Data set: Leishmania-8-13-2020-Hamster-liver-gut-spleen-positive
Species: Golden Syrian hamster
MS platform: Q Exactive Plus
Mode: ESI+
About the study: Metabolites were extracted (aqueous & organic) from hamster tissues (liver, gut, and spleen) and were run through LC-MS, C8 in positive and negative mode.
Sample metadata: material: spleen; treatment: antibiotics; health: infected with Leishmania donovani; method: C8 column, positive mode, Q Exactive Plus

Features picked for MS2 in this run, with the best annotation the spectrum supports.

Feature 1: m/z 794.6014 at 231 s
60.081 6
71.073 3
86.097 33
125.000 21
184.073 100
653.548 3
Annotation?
ether phosphatidylcholine; PC O-38:5; C46H84NO7P; [M+H]+. Only the total of carbons and double bonds is known.

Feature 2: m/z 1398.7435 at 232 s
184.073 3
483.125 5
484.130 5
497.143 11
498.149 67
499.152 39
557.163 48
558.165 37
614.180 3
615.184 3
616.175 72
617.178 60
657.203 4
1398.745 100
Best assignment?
Not annotated.

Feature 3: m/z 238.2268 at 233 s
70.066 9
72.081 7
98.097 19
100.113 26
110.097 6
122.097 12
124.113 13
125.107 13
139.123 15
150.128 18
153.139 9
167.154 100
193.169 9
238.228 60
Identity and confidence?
Ion formula C14H28N3+; adduct and structure open.

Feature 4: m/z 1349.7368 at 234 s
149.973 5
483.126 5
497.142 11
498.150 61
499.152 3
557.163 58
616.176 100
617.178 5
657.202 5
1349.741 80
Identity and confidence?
No confident match or formula.

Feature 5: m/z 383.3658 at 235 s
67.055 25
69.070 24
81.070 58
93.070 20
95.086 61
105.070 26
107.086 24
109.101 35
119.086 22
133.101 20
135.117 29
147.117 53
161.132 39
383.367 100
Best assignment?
Ion formula C28H47+; adduct and structure open. Class: Steroids and steroid derivatives.
Ranked candidates: Campesterol, CC(C)C(C)CCC(C)C1CCC2C3CC=C4CC(O)CCC4(C)C3CCC12C as [M+H-H2O]+ (26%); 6alpha-hydroxycampestanol, CC(C)C(C)CCC(C)C1CCC2C3CC(O)C4CC(O)CCC4(C)C3CCC12C as [M+H-2H2O]+ (4%); none of these (70%)

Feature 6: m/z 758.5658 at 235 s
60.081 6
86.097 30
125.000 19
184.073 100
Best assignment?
Lipid: PC 34:2 (C42H80NO8P, [M+H]+).

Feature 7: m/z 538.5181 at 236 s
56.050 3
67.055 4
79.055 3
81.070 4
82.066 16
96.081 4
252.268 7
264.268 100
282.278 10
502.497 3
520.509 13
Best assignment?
Fragments are those of a ceramide. Mass fits Cer 18:1;O2/16:0, C34H67NO3, as [M+H]+.

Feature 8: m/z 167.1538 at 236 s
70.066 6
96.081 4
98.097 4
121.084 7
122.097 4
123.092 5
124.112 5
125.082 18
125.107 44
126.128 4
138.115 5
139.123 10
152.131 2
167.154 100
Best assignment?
Ion formula C10H19N2+; adduct and structure open.

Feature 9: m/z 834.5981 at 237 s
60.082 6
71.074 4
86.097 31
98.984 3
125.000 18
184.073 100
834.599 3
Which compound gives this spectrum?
PC 40:6, C48H84NO8P, [M+H]+; phosphatidylcholine by its class-specific fragments.

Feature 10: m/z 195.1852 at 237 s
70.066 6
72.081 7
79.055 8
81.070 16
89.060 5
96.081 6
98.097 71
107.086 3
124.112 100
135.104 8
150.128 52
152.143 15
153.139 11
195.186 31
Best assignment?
Ion formula C12H23N2+; adduct and structure open.

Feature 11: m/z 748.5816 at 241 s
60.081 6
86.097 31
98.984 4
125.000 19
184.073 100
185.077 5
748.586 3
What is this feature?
Lipid: PC 33:0 (C41H82NO8P, [M+H]+).

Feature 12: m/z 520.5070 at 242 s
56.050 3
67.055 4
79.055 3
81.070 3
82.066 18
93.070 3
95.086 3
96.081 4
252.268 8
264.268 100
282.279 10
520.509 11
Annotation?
[M+H-H2O]+ of Cer 18:1;O2/16:0, C34H67NO3 (rule-based lipid annotation).

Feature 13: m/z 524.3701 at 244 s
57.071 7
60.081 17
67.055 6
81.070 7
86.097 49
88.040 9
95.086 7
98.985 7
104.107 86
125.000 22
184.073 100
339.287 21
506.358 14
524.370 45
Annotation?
[M+H]+ of LPC 18:0, C26H54NO7P (rule-based lipid annotation). The spectrum gives chain length, not branching or attachment site.

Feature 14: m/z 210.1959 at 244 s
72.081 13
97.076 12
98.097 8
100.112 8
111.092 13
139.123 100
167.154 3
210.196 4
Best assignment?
Ion formula C12H24N3+; adduct and structure open.

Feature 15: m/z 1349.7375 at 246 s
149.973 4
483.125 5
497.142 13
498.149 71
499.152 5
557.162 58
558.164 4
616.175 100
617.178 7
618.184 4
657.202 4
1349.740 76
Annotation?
No annotation.

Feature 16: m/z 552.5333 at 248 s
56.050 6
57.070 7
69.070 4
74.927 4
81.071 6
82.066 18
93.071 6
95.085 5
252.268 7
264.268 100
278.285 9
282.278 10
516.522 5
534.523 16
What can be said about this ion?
Fragments are those of a ceramide. Mass fits Cer 18:1;O2/17:0, C35H69NO3, as [M+H]+.

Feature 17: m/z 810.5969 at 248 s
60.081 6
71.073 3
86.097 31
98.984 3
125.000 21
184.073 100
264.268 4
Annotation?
phosphatidylcholine; PC 38:4; C46H84NO8P; [M+H]+.

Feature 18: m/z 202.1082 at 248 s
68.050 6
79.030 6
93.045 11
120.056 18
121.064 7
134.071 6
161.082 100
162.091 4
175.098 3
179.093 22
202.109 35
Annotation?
Ion formula C10H12N5+; adduct and structure open.

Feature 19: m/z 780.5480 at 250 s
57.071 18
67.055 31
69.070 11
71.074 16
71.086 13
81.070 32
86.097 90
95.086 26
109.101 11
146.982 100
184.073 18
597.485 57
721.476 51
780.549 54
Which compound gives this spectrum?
Likely formula C42H80NO8P ([M+Na]+, ion C42H80NNaO8P+). Class: Glycerophospholipids.

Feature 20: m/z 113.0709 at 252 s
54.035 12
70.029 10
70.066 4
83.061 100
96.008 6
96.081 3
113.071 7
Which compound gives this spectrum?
Likely formula C5H8N2O ([M+H]+, ion C5H9N2O+).

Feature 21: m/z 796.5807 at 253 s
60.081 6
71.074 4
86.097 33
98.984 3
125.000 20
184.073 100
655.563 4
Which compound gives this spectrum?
Ion formula C45H83NO8P+; adduct and structure open.

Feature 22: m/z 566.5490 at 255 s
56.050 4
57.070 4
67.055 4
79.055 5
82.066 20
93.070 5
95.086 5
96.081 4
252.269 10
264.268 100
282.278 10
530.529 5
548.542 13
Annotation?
Level 3: Cer 18:1;O2/18:0 | C36H71NO3 | [M+H]+.

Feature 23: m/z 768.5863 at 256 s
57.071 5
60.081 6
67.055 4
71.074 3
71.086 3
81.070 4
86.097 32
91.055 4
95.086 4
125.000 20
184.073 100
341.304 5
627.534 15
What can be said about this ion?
Level 3: PC O-36:4 | C44H82NO7P | [M+H]+.

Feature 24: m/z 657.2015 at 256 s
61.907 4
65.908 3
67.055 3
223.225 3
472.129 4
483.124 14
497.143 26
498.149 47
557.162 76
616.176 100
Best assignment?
No annotation.

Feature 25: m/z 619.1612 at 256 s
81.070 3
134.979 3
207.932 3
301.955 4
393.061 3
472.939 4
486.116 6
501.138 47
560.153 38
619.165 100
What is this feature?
Unassigned.

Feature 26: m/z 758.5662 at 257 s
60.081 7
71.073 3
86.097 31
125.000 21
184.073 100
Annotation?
Lipid: PC 34:2 (C42H80NO8P, [M+H]+). Only the total of carbons and double bonds is known.

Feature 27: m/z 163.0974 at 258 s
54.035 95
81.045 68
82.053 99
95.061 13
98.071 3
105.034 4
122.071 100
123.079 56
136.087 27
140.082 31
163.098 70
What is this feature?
Ion formula C8H11N4+; adduct and structure open.

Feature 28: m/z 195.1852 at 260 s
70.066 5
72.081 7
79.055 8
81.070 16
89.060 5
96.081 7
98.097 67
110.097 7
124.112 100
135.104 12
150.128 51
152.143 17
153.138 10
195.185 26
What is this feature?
Ion formula C12H23N2+; adduct and structure open.

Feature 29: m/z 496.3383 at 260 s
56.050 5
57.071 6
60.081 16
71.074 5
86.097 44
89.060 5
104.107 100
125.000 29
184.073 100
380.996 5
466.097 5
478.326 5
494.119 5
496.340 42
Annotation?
Level 3: LPC 16:0 | C24H50NO7P | [M+H]+. The spectrum gives chain length, not branching or attachment site.

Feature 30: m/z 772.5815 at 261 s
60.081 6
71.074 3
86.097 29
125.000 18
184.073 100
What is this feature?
Ion formula C43H83NO8P+; adduct and structure open. Class: Glycerophospholipids.

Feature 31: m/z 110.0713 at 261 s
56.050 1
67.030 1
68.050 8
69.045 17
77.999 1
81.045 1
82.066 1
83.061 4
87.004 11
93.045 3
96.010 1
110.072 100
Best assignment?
Ion formula C5H8N3+; adduct and structure open.

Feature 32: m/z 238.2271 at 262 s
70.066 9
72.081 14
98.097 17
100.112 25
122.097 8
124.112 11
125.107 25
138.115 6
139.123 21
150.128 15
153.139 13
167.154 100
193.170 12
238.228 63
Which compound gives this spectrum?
Ion formula C14H28N3+; adduct and structure open.

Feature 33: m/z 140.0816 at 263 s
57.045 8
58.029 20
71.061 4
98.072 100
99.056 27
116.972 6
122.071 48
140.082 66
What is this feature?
Likely formula C6H9N3O ([M+H]+, ion C6H10N3O+). Class: Organonitrogen compounds.
Ranked candidates for C6H9N3O [M+H]+: N-(1-methylpyrazol-4-yl)acetamide, CC(=O)Nc1cnn(C)c1 (7%); N-(2-methyl-1H-imidazol-5-yl)acetamide, CC(=O)Nc1cnc(C)[nH]1 (6%); none of these (87%)
